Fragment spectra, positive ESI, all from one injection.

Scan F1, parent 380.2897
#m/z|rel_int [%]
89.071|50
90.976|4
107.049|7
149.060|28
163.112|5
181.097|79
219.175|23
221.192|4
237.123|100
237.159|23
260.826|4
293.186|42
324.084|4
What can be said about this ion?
C21H38N3O3+ fits the precursor and fragments; [M+H]+ of C21H37N3O3. Structure not assigned. Retention 4.2 min.
Annotated peaks: 293.186 C16H25N2O3+; 237.159 C13H21N2O2+; 237.123 C12H17N2O3+; 219.175 C15H23O+; 181.097 C9H13N2O2+; 163.112 C11H15O+; 149.060 C9H9O2+; 107.049 C7H7O+; 89.071 C3H9N2O+

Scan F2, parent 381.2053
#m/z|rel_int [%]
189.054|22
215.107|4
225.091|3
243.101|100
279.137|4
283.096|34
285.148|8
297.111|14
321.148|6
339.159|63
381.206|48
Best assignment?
The ion is C24H29O4+. Likely class: Coumarins and derivatives. Retention 5.0 min.
Annotated peaks: 381.206 C24H29O4+ (precursor); 339.159 C21H23O4+; 321.148 C21H21O3+; 297.111 C18H17O4+; 285.148 C18H21O3+; 283.096 C17H15O4+; 243.101 C15H15O3+; 189.054 C11H9O3+

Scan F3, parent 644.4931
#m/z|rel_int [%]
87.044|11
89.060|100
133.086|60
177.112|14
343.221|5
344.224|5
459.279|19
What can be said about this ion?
Ion C32H70NO11+, likely [M+NH4]+ of C32H66O11; structure open. Likely class: Organooxygen compounds. Retention 5.6 min.
Structure candidates for C32H66O11 [M+NH4]+, most likely first: CCCCCCCCCCCCOCCOCCOCCOCCOCCOCCOCCOCCOCCOCCO (37%); CC(C)CC(C)CC(CC(C)C)OCCOCCOCCOCCOCCOCCOCCOCCOCCOCCO (6%); CCCCCCCCCCC(C)OCCOCCOCCOCCOCCOCCOCCOCCOCCOCCO (in silico) (4%); something else (53%)
Annotated peaks: 459.279 C20H43O11+; 344.224 C21H30NO3+; 177.112 C8H17O4+; 133.086 C6H13O3+; 89.060 C4H9O2+; 87.044 C4H7O2+

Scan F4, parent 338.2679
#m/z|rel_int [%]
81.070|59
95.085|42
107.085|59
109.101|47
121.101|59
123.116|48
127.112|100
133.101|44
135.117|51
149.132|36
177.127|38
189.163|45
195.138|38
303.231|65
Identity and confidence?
The ion is C20H36NO3+. Retention 5.4 min.
Annotated peaks: 303.231 C20H31O2+; 195.138 C12H19O2+; 189.163 C14H21+; 177.127 C12H17O+; 149.132 C11H17+; 135.117 C10H15+; 133.101 C10H13+; 127.112 C8H15O+; 123.116 C9H15+; 121.101 C9H13+; 109.101 C8H13+; 107.085 C8H11+; 95.085 C7H11+; 81.070 C6H9+

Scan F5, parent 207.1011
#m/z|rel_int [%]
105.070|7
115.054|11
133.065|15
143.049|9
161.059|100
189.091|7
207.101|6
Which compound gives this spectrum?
The ion is C12H15O3+. Retention 3.4 min.
Annotated peaks: 207.101 C12H15O3+ (precursor); 189.091 C12H13O2+; 161.059 C10H9O2+; 143.049 C10H7O+; 133.065 C9H9O+; 115.054 C9H7+; 105.070 C8H9+

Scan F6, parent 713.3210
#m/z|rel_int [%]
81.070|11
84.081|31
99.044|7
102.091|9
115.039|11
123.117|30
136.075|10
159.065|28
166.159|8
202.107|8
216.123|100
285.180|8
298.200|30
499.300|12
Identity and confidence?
Level 4: C26H53N2O20+. Retention 2.4 min.
Annotated peaks: 499.300 C25H43N2O8+; 298.200 C16H28NO4+; 285.180 C14H25N2O4+; 216.123 C10H18NO4+; 202.107 C9H16NO4+; 166.159 C11H20N+; 159.065 C7H11O4+; 136.075 C8H10NO+; 123.117 C9H15+; 115.039 C5H7O3+; 102.091 C5H12NO+; 99.044 C5H7O2+; 84.081 C5H10N+; 81.070 C6H9+

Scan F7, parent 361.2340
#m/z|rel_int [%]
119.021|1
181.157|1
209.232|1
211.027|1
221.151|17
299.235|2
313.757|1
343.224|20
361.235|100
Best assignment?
Ion C20H34NaO4+, likely [M+Na]+ of C20H34O4; structure open. Retention 4.0 min.
Annotated peaks: 361.235 C20H34NaO4+ (precursor); 343.224 C20H32NaO3+; 299.235 C19H32NaO+; 221.151 C12H22NaO2+; 181.157 C10H22NaO+

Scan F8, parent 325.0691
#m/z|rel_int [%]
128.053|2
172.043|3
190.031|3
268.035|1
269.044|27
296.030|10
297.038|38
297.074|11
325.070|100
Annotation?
The ion is C18H13O6+. Retention 3.5 min.
Annotated peaks: 325.070 C18H13O6+ (precursor); 297.074 C17H13O5+; 297.038 C16H9O6+; 269.044 C15H9O5+

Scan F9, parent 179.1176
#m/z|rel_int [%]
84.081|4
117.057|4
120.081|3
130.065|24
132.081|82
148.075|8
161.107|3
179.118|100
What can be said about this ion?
Formula C10H14N2O, ion [M+H]+. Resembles Nicotine-N-oxide (C[N+]1([O-])CCCC1c1cccnc1) but not peak for peak; possibly an isomer. Class: Pyridines and derivatives. Retention 0.4 min.
Annotated peaks: 179.118 C10H15N2O+ (precursor); 161.107 C10H13N2+; 148.075 C9H10NO+; 132.081 C9H10N+; 130.065 C9H8N+; 84.081 C5H10N+

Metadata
Organism: Homo sapiens
Mass spectrometer: Q Exactive
Clinical group: no disease reported
Method: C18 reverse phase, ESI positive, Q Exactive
Extract: methanol-water (1:1)
Material: tooth powder
Project: phase2 1000 teeth
Tags: Teeth, Stains
Accession: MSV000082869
